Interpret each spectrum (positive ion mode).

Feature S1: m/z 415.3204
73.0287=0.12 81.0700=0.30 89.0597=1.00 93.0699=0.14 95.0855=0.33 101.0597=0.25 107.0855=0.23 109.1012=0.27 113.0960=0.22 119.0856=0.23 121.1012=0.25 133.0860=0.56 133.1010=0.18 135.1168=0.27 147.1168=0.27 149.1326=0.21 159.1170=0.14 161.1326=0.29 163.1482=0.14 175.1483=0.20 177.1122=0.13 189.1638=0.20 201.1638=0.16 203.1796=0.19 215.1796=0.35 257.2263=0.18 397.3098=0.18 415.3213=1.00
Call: Composition C27H43O3+; not identified further. Confidence 1.00. tR 4.1 min.
Peak assignments: 415.3213: precursor; 397.3098: C27H41O2+ (loss of H2O); 257.2263: C19H29+; 215.1796: C16H23+; 203.1796: C15H23+; 201.1638: C15H21+; 189.1638: C14H21+; 175.1483: C13H19+; 163.1482: C12H19+; 161.1326: C12H17+; 159.1170: C12H15+; 149.1326: C11H17+; 147.1168: C11H15+; 135.1168: C10H15+; 133.1010: C10H13+; 121.1012: C9H13+; 119.0856: C9H11+; 113.0960: C7H13O+; 109.1012: C8H13+; 107.0855: C8H11+; 101.0597: C5H9O2+; 95.0855: C7H11+; 93.0699: C7H9+; 81.0700: C6H9+; 73.0287: C3H5O2+

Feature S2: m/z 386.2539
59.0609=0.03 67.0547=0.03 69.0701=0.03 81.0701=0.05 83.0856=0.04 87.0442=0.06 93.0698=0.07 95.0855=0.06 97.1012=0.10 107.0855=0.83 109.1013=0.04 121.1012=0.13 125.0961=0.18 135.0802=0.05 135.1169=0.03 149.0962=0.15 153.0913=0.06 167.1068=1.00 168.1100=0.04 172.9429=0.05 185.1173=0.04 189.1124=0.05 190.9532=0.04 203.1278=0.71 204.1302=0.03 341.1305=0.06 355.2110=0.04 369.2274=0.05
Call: Ion C20H36NO6+, likely [M+NH4]+ of C20H32O6; structure open. Confidence 0.95. tR 4.1 min.
Peak assignments: 369.2274: C20H33O6+ (loss of NH3); 355.2110: C19H31O6+ (loss of CH5N); 203.1278: C10H19O4+; 189.1124: C9H17O4+; 185.1173: C10H17O3+; 167.1068: C10H15O2+; 153.0913: C9H13O2+; 149.0962: C10H13O+; 135.0802: C9H11O+; 125.0961: C8H13O+; 121.1012: C9H13+; 107.0855: C8H11+; 97.1012: C7H13+; 95.0855: C7H11+; 93.0698: C7H9+; 87.0442: C4H7O2+; 83.0856: C6H11+; 81.0701: C6H9+

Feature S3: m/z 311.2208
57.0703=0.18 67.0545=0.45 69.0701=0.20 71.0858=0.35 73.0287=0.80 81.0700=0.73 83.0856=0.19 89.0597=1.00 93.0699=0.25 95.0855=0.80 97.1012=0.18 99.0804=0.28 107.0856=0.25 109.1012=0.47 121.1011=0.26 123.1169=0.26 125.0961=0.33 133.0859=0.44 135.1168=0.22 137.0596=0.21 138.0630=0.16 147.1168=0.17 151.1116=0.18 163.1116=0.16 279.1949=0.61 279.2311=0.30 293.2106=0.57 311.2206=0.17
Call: Composition C18H31O4+; not identified further. Confidence 0.99. tR 4.1 min.
Peak assignments: 311.2206: precursor; 293.2106: C18H29O3+ (loss of H2O); 279.1949: C17H27O3+ (loss of CH4O); 163.1116: C11H15O+; 151.1116: C10H15O+; 147.1168: C11H15+; 137.0596: C8H9O2+; 135.1168: C10H15+; 125.0961: C8H13O+; 123.1169: C9H15+; 121.1011: C9H13+; 109.1012: C8H13+; 107.0856: C8H11+; 99.0804: C6H11O+; 97.1012: C7H13+; 95.0855: C7H11+; 93.0699: C7H9+; 83.0856: C6H11+; 81.0700: C6H9+; 73.0287: C3H5O2+; 71.0858: C5H11+; 69.0701: C5H9+; 67.0545: C5H7+; 57.0703: C4H9+

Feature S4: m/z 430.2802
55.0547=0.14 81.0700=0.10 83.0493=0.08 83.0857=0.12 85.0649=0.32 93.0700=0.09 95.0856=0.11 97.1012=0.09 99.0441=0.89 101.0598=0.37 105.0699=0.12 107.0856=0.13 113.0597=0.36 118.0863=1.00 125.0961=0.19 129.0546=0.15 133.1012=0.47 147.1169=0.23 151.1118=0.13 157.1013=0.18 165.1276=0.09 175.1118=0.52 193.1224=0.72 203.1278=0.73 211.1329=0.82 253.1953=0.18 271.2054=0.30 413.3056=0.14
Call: Composition C22H40NO7+; not identified further. Confidence 0.95. tR 3.9 min.
Peak assignments: 271.2054: C19H27O+; 253.1953: C19H25+; 211.1329: C12H19O3+; 203.1278: C10H19O4+; 193.1224: C12H17O2+; 175.1118: C12H15O+; 165.1276: C11H17O+; 157.1013: C12H13+; 151.1118: C10H15O+; 147.1169: C11H15+; 133.1012: C10H13+; 129.0546: C6H9O3+; 125.0961: C8H13O+; 113.0597: C6H9O2+; 107.0856: C8H11+; 105.0699: C8H9+; 101.0598: C5H9O2+; 99.0441: C5H7O2+; 97.1012: C7H13+; 95.0856: C7H11+; 93.0700: C7H9+; 85.0649: C5H9O+; 83.0857: C6H11+; 83.0493: C5H7O+; 81.0700: C6H9+; 55.0547: C4H7+

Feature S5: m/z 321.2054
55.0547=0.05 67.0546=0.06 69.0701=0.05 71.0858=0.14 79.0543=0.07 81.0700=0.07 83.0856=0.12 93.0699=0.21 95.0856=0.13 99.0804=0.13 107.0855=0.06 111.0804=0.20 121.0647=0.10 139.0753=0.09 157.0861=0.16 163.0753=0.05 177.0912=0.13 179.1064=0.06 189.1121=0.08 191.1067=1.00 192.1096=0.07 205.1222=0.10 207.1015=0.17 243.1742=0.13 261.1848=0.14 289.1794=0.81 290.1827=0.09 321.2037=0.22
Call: Composition C19H29O4+; not identified further. Confidence 0.99. tR 4.1 min.
Peak assignments: 321.2037: precursor; 289.1794: C18H25O3+ (loss of CH4O); 261.1848: C17H25O2+ (loss of C2H4O2); 243.1742: C17H23O+ (loss of C2H6O3); 207.1015: C12H15O3+; 205.1222: C13H17O2+; 191.1067: C12H15O2+; 189.1121: C9H17O4+; 179.1064: C11H15O2+; 177.0912: C11H13O2+; 163.0753: C10H11O2+; 157.0861: C8H13O3+; 139.0753: C8H11O2+; 121.0647: C8H9O+; 111.0804: C7H11O+; 107.0855: C8H11+; 99.0804: C6H11O+; 95.0856: C7H11+; 93.0699: C7H9+; 83.0856: C6H11+; 81.0700: C6H9+; 79.0543: C6H7+; 71.0858: C5H11+; 69.0701: C5H9+; 67.0546: C5H7+; 55.0547: C4H7+

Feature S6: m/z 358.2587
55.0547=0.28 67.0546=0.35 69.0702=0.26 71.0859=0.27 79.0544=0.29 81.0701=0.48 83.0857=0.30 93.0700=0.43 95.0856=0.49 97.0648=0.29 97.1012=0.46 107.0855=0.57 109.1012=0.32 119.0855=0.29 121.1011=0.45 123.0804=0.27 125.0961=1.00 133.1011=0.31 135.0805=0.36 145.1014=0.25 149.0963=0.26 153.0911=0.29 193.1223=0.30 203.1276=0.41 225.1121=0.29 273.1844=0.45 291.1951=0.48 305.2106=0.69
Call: Ion C19H36NO5+, likely [M+NH4]+ of C19H32O5; structure open. Confidence 0.97. tR 3.9 min.
Peak assignments: 305.2106: C19H29O3+ (loss of 2 H2O + NH3); 291.1951: C18H27O3+ (loss of CH9NO2); 273.1844: C18H25O2+ (loss of CH11NO3); 203.1276: C10H19O4+; 193.1223: C12H17O2+; 153.0911: C9H13O2+; 149.0963: C10H13O+; 145.1014: C11H13+; 135.0805: C9H11O+; 133.1011: C10H13+; 125.0961: C8H13O+; 123.0804: C8H11O+; 121.1011: C9H13+; 119.0855: C9H11+; 109.1012: C8H13+; 107.0855: C8H11+; 97.1012: C7H13+; 97.0648: C6H9O+; 95.0856: C7H11+; 93.0700: C7H9+; 83.0857: C6H11+; 81.0701: C6H9+; 79.0544: C6H7+; 71.0859: C5H11+; 69.0702: C5H9+; 67.0546: C5H7+; 55.0547: C4H7+

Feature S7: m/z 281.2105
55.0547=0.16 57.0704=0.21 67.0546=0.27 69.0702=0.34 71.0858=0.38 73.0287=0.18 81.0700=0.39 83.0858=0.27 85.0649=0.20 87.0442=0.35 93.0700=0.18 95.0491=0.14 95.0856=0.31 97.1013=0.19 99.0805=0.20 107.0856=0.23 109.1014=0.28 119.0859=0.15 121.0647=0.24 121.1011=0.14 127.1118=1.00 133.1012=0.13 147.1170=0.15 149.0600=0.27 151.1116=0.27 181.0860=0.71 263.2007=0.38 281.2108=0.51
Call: Composition C17H29O3+; not identified further. Confidence 1.00. tR 3.9 min.
Peak assignments: 281.2108: precursor; 263.2007: C17H27O2+ (loss of H2O); 181.0860: C10H13O3+; 151.1116: C10H15O+; 149.0600: C9H9O2+; 147.1170: C11H15+; 133.1012: C10H13+; 127.1118: C8H15O+; 121.1011: C9H13+; 121.0647: C8H9O+; 119.0859: C9H11+; 109.1014: C8H13+; 107.0856: C8H11+; 99.0805: C6H11O+; 97.1013: C7H13+; 95.0856: C7H11+; 95.0491: C6H7O+; 93.0700: C7H9+; 87.0442: C4H7O2+; 85.0649: C5H9O+; 83.0858: C6H11+; 81.0700: C6H9+; 73.0287: C3H5O2+; 71.0858: C5H11+; 69.0702: C5H9+; 67.0546: C5H7+; 57.0704: C4H9+; 55.0547: C4H7+

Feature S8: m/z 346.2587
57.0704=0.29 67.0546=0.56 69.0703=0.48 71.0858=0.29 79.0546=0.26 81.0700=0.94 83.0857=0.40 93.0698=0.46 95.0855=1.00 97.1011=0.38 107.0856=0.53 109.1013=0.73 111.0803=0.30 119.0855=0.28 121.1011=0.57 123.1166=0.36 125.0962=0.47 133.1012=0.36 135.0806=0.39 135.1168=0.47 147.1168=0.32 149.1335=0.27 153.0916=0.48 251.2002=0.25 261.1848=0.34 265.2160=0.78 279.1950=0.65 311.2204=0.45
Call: Ion C18H36NO5+, likely [M+NH4]+ of C18H32O5; structure open. Confidence 0.95. tR 4.0 min.
Peak assignments: 311.2204: C18H31O4+ (loss of H2O + NH3); 279.1950: C17H27O3+ (loss of CH9NO2); 265.2160: C17H29O2+ (loss of CH7NO3); 261.1848: C17H25O2+ (loss of CH11NO3); 251.2002: C16H27O2+ (loss of C2H9NO3); 153.0916: C9H13O2+; 147.1168: C11H15+; 135.1168: C10H15+; 135.0806: C9H11O+; 133.1012: C10H13+; 125.0962: C8H13O+; 123.1166: C9H15+; 121.1011: C9H13+; 119.0855: C9H11+; 111.0803: C7H11O+; 109.1013: C8H13+; 107.0856: C8H11+; 97.1011: C7H13+; 95.0855: C7H11+; 93.0698: C7H9+; 83.0857: C6H11+; 81.0700: C6H9+; 79.0546: C6H7+; 71.0858: C5H11+; 69.0703: C5H9+; 67.0546: C5H7+; 57.0704: C4H9+

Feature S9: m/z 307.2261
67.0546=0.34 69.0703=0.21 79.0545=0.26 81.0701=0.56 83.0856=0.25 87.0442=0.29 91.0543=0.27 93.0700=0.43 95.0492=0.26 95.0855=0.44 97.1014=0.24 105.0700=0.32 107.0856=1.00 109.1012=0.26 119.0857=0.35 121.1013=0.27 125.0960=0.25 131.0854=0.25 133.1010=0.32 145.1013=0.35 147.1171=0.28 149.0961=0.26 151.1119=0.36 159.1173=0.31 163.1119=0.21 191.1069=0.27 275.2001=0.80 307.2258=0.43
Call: Composition C19H31O3+; not identified further. Confidence 1.00. tR 3.9 min.
Peak assignments: 307.2258: precursor; 275.2001: C18H27O2+ (loss of CH4O); 191.1069: C12H15O2+; 163.1119: C11H15O+; 159.1173: C12H15+; 151.1119: C10H15O+; 149.0961: C10H13O+; 147.1171: C11H15+; 145.1013: C11H13+; 133.1010: C10H13+; 131.0854: C10H11+; 125.0960: C8H13O+; 121.1013: C9H13+; 119.0857: C9H11+; 109.1012: C8H13+; 107.0856: C8H11+; 105.0700: C8H9+; 97.1014: C7H13+; 95.0855: C7H11+; 95.0492: C6H7O+; 93.0700: C7H9+; 91.0543: C7H7+; 87.0442: C4H7O2+; 83.0856: C6H11+; 81.0701: C6H9+; 79.0545: C6H7+; 69.0703: C5H9+; 67.0546: C5H7+

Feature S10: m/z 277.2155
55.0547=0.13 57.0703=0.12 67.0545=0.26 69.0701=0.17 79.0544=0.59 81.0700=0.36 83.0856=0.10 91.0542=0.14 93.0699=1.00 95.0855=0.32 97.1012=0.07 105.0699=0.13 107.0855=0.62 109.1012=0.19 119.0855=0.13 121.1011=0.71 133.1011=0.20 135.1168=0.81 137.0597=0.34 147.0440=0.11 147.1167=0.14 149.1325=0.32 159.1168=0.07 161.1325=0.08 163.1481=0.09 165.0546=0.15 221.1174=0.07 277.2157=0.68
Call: Composition C18H29O2+; not identified further. Confidence 1.00. tR 4.1 min.
Peak assignments: 277.2157: precursor; 163.1481: C12H19+; 161.1325: C12H17+; 159.1168: C12H15+; 149.1325: C11H17+; 147.1167: C11H15+; 137.0597: C8H9O2+; 135.1168: C10H15+; 133.1011: C10H13+; 121.1011: C9H13+; 119.0855: C9H11+; 109.1012: C8H13+; 107.0855: C8H11+; 105.0699: C8H9+; 97.1012: C7H13+; 95.0855: C7H11+; 93.0699: C7H9+; 91.0542: C7H7+; 83.0856: C6H11+; 81.0700: C6H9+; 79.0544: C6H7+; 69.0701: C5H9+; 67.0545: C5H7+; 57.0703: C4H9+; 55.0547: C4H7+

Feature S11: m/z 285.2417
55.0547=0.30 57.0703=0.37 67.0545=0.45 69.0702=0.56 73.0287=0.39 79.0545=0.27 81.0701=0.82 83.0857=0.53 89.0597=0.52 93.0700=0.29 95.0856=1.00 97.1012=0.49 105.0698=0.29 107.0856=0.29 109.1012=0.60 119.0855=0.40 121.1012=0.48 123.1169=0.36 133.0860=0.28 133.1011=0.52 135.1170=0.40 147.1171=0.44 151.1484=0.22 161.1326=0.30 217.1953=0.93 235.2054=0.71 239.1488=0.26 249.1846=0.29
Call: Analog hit: Methyl 12-hydroxyoctadecanoate | CCCCCCC(O)CCCCCCCCCCC(=O)OC | [M+H]+ | delta -30.0470 | -C2H6. 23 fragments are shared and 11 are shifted. Ion C17H33O3+, neutral C17H32O3. The formula is firmer than the structure. tR 3.9 min.
Peak assignments: 235.2054: C16H27O+ (loss of CH6O2); 217.1953: C16H25+ (loss of CH8O3); 151.1484: C11H19+; 147.1171: C11H15+; 135.1170: C10H15+; 133.1011: C10H13+; 123.1169: C9H15+; 121.1012: C9H13+; 119.0855: C9H11+; 109.1012: C8H13+; 107.0856: C8H11+; 105.0698: C8H9+; 97.1012: C7H13+; 95.0856: C7H11+; 93.0700: C7H9+; 83.0857: C6H11+; 81.0701: C6H9+; 79.0545: C6H7+; 69.0702: C5H9+; 67.0545: C5H7+; 57.0703: C4H9+; 55.0547: C4H7+

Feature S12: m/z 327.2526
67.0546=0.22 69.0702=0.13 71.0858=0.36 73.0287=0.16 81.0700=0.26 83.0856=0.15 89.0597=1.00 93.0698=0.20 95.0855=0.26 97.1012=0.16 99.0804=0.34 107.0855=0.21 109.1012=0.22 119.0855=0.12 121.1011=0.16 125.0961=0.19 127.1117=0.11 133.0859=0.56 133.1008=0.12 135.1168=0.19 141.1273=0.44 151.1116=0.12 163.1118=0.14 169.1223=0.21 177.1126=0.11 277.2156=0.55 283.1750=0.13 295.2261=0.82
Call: Ion C19H35O4+, likely [M+H]+ of C19H34O4; structure open. Confidence 0.95. tR 3.9 min.
Ranked candidates for C19H34O4 [M+H]+: 9% CCCCCC(=O)CCCC(=O)CCCCCCCC(=O)OC (in silico); 7% methyl 9,12-dioxooctadecanoate, CCCCCCC(=O)CCC(=O)CCCCCCCC(=O)OC; 84% not listed
Peak assignments: 295.2261: C18H31O3+ (loss of CH4O); 277.2156: C18H29O2+ (loss of CH6O2); 169.1223: C10H17O2+; 163.1118: C11H15O+; 151.1116: C10H15O+; 141.1273: C9H17O+; 135.1168: C10H15+; 133.1008: C10H13+; 127.1117: C8H15O+; 125.0961: C8H13O+; 121.1011: C9H13+; 119.0855: C9H11+; 109.1012: C8H13+; 107.0855: C8H11+; 99.0804: C6H11O+; 97.1012: C7H13+; 95.0855: C7H11+; 93.0698: C7H9+; 83.0856: C6H11+; 81.0700: C6H9+; 73.0287: C3H5O2+; 71.0858: C5H11+; 69.0702: C5H9+; 67.0546: C5H7+

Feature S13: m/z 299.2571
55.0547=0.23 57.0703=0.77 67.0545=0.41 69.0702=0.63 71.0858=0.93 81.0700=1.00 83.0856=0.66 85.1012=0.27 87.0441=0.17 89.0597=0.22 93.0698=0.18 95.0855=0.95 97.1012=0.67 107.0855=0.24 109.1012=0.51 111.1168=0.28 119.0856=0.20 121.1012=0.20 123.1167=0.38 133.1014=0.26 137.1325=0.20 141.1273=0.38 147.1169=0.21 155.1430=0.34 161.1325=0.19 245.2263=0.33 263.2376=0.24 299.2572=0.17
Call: Composition C18H35O3+; not identified further. Confidence 1.00. tR 4.1 min.
Peak assignments: 299.2572: precursor; 263.2376: C18H31O+ (loss of 2 H2O); 245.2263: C18H29+ (loss of 3 H2O); 161.1325: C12H17+; 155.1430: C10H19O+; 147.1169: C11H15+; 141.1273: C9H17O+; 137.1325: C10H17+; 133.1014: C10H13+; 123.1167: C9H15+; 121.1012: C9H13+; 119.0856: C9H11+; 111.1168: C8H15+; 109.1012: C8H13+; 107.0855: C8H11+; 97.1012: C7H13+; 95.0855: C7H11+; 93.0698: C7H9+; 87.0441: C4H7O2+; 85.1012: C6H13+; 83.0856: C6H11+; 81.0700: C6H9+; 71.0858: C5H11+; 69.0702: C5H9+; 67.0545: C5H7+; 57.0703: C4H9+; 55.0547: C4H7+

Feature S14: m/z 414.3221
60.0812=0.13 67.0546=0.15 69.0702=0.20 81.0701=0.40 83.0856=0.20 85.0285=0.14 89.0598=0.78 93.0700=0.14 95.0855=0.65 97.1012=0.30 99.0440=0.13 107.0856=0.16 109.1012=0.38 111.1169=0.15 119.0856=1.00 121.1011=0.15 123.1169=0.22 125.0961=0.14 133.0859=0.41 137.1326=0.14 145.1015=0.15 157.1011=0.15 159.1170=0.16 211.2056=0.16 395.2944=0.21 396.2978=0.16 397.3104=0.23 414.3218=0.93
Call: Composition C23H44NO5+; not identified further. Confidence 0.97. tR 3.9 min.
Peak assignments: 414.3218: precursor; 211.2056: C14H27O+; 159.1170: C12H15+; 157.1011: C12H13+; 145.1015: C11H13+; 137.1326: C10H17+; 125.0961: C8H13O+; 123.1169: C9H15+; 121.1011: C9H13+; 119.0856: C9H11+; 111.1169: C8H15+; 109.1012: C8H13+; 107.0856: C8H11+; 99.0440: C5H7O2+; 97.1012: C7H13+; 95.0855: C7H11+; 93.0700: C7H9+; 85.0285: C4H5O2+; 83.0856: C6H11+; 81.0701: C6H9+; 69.0702: C5H9+; 67.0546: C5H7+

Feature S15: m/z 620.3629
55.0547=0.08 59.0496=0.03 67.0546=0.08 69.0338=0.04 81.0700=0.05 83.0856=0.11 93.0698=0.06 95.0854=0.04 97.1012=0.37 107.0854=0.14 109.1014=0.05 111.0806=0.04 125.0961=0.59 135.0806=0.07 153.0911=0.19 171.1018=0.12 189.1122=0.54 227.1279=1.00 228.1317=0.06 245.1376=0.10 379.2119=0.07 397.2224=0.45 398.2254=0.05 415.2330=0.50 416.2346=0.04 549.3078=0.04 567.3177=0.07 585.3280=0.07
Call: Best ion formula, uncertain: C30H54NO12+. tR 3.8 min.
Peak assignments: 585.3280: C30H49O11+ (loss of H2O + NH3); 567.3177: C30H47O10+ (loss of 2 H2O + NH3); 415.2330: C21H35O8+; 397.2224: C21H33O7+; 245.1376: C12H21O5+; 227.1279: C12H19O4+; 189.1122: C9H17O4+; 171.1018: C9H15O3+; 153.0911: C9H13O2+; 135.0806: C9H11O+; 125.0961: C8H13O+; 109.1014: C8H13+; 107.0854: C8H11+; 97.1012: C7H13+; 95.0854: C7H11+; 93.0698: C7H9+; 83.0856: C6H11+; 81.0700: C6H9+; 67.0546: C5H7+; 55.0547: C4H7+

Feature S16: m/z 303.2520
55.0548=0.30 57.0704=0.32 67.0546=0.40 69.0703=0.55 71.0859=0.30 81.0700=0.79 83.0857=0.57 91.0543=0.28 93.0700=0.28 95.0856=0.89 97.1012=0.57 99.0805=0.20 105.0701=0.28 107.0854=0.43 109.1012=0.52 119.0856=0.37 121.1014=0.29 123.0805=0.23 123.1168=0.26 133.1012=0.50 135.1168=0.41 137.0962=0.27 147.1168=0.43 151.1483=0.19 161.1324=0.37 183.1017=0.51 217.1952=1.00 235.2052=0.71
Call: Level 3: related to the [M+H]+ ion of Nephrosteranic acid, CCCCCCCCCCCC1OC(=O)C(C)C1C(=O)O, with +H4 (+4.0313 Da). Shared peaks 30, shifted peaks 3. Ion C17H35O4+, neutral C17H34O4. Likely change: four more hydrogens. The scaffold is a hypothesis. tR 4.1 min.
Peak assignments: 235.2052: C16H27O+ (loss of CH8O3); 217.1952: C16H25+ (loss of CH10O4); 161.1324: C12H17+; 151.1483: C11H19+; 147.1168: C11H15+; 137.0962: C9H13O+; 135.1168: C10H15+; 133.1012: C10H13+; 123.1168: C9H15+; 123.0805: C8H11O+; 121.1014: C9H13+; 119.0856: C9H11+; 109.1012: C8H13+; 107.0854: C8H11+; 105.0701: C8H9+; 99.0805: C6H11O+; 97.1012: C7H13+; 95.0856: C7H11+; 93.0700: C7H9+; 91.0543: C7H7+; 83.0857: C6H11+; 81.0700: C6H9+; 71.0859: C5H11+; 69.0703: C5H9+; 67.0546: C5H7+; 57.0704: C4H9+; 55.0548: C4H7+

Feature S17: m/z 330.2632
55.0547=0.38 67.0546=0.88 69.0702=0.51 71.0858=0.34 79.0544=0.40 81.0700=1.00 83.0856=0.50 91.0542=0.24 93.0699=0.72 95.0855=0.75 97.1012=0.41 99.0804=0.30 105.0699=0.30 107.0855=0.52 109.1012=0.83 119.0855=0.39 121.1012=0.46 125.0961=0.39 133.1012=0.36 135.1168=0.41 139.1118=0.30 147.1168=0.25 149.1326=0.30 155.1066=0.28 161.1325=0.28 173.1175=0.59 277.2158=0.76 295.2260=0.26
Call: Ion C18H36NO4+, likely [M+NH4]+ of C18H32O4; structure open. Confidence 0.99. tR 3.9 min.
Peak assignments: 295.2260: C18H31O3+ (loss of H2O + NH3); 277.2158: C18H29O2+ (loss of 2 H2O + NH3); 173.1175: C9H17O3+; 161.1325: C12H17+; 155.1066: C9H15O2+; 149.1326: C11H17+; 147.1168: C11H15+; 139.1118: C9H15O+; 135.1168: C10H15+; 133.1012: C10H13+; 125.0961: C8H13O+; 121.1012: C9H13+; 119.0855: C9H11+; 109.1012: C8H13+; 107.0855: C8H11+; 105.0699: C8H9+; 99.0804: C6H11O+; 97.1012: C7H13+; 95.0855: C7H11+; 93.0699: C7H9+; 91.0542: C7H7+; 83.0856: C6H11+; 81.0700: C6H9+; 79.0544: C6H7+; 71.0858: C5H11+; 69.0702: C5H9+; 67.0546: C5H7+; 55.0547: C4H7+

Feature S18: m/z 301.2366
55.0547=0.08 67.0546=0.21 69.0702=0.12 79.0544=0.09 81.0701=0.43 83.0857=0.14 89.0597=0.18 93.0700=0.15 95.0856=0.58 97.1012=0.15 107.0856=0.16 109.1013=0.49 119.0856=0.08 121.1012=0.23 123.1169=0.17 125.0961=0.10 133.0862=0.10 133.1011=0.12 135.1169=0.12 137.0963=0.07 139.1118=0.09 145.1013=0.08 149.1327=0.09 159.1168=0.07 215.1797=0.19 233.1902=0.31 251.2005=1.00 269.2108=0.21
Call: Ion C17H33O4+, likely [M+H]+ of C17H32O4; structure open. Confidence 0.98. tR 3.8 min.
Ranked candidates for C17H32O4 [M+H]+: 49% methyl 16-hydroxy-9-oxohexadecanoate, COC(=O)CCCCCCCC(=O)CCCCCCCO; 5% methyl 16-hydroxy-8-oxohexadecanoate, COC(=O)CCCCCCC(=O)CCCCCCCCO; 46% not listed
Peak assignments: 269.2108: C16H29O3+ (loss of CH4O); 251.2005: C16H27O2+ (loss of CH6O2); 233.1902: C16H25O+ (loss of CH8O3); 215.1797: C16H23+ (loss of CH10O4); 159.1168: C12H15+; 149.1327: C11H17+; 145.1013: C11H13+; 139.1118: C9H15O+; 137.0963: C9H13O+; 135.1169: C10H15+; 133.1011: C10H13+; 125.0961: C8H13O+; 123.1169: C9H15+; 121.1012: C9H13+; 119.0856: C9H11+; 109.1013: C8H13+; 107.0856: C8H11+; 97.1012: C7H13+; 95.0856: C7H11+; 93.0700: C7H9+; 83.0857: C6H11+; 81.0701: C6H9+; 79.0544: C6H7+; 69.0702: C5H9+; 67.0546: C5H7+; 55.0547: C4H7+

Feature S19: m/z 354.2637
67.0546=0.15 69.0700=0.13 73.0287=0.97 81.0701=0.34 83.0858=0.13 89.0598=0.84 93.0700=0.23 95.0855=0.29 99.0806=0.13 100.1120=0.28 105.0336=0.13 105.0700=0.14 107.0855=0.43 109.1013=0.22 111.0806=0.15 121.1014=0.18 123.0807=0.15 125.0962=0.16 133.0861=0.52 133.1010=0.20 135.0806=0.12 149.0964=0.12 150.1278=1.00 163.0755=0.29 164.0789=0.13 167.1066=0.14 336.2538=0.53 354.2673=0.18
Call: Composition C20H36NO4+; not identified further. Confidence 1.00. tR 3.9 min.
Peak assignments: 354.2673: precursor; 336.2538: C20H34NO3+ (loss of H2O); 167.1066: C10H15O2+; 163.0755: C10H11O2+; 150.1278: C10H16N+; 149.0964: C10H13O+; 135.0806: C9H11O+; 133.1010: C10H13+; 125.0962: C8H13O+; 123.0807: C8H11O+; 121.1014: C9H13+; 111.0806: C7H11O+; 109.1013: C8H13+; 107.0855: C8H11+; 105.0700: C8H9+; 105.0336: C7H5O+; 100.1120: C6H14N+; 99.0806: C6H11O+; 95.0855: C7H11+; 93.0700: C7H9+; 83.0858: C6H11+; 81.0701: C6H9+; 73.0287: C3H5O2+; 69.0700: C5H9+; 67.0546: C5H7+

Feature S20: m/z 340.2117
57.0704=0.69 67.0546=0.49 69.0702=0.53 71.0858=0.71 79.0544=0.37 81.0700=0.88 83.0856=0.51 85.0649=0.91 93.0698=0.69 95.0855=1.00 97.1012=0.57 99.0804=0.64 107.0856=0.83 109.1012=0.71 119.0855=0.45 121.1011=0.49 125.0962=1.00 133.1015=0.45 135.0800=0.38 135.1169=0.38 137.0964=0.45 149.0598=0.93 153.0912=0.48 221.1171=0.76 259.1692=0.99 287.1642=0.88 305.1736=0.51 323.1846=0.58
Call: Composition C18H30NO5+; not identified further. Confidence 0.97. tR 3.9 min.
Peak assignments: 323.1846: C18H27O5+ (loss of NH3); 305.1736: C18H25O4+ (loss of H2O + NH3); 287.1642: C18H23O3+ (loss of 2 H2O + NH3); 259.1692: C17H23O2+ (loss of CH7NO3); 221.1171: C13H17O3+; 153.0912: C9H13O2+; 149.0598: C9H9O2+; 137.0964: C9H13O+; 135.1169: C10H15+; 135.0800: C9H11O+; 133.1015: C10H13+; 125.0962: C8H13O+; 121.1011: C9H13+; 119.0855: C9H11+; 109.1012: C8H13+; 107.0856: C8H11+; 99.0804: C6H11O+; 97.1012: C7H13+; 95.0855: C7H11+; 93.0698: C7H9+; 85.0649: C5H9O+; 83.0856: C6H11+; 81.0700: C6H9+; 79.0544: C6H7+; 71.0858: C5H11+; 69.0702: C5H9+; 67.0546: C5H7+; 57.0704: C4H9+

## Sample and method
Source given for the study: environmental samples
Instrument: Q Exactive
Study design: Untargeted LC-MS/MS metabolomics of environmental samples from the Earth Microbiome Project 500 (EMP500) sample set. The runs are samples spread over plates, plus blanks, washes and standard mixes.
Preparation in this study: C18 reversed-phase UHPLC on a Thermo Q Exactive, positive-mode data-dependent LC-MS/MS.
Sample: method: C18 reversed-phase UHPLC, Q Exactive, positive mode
Dataset: EMP 500 Metabolomics
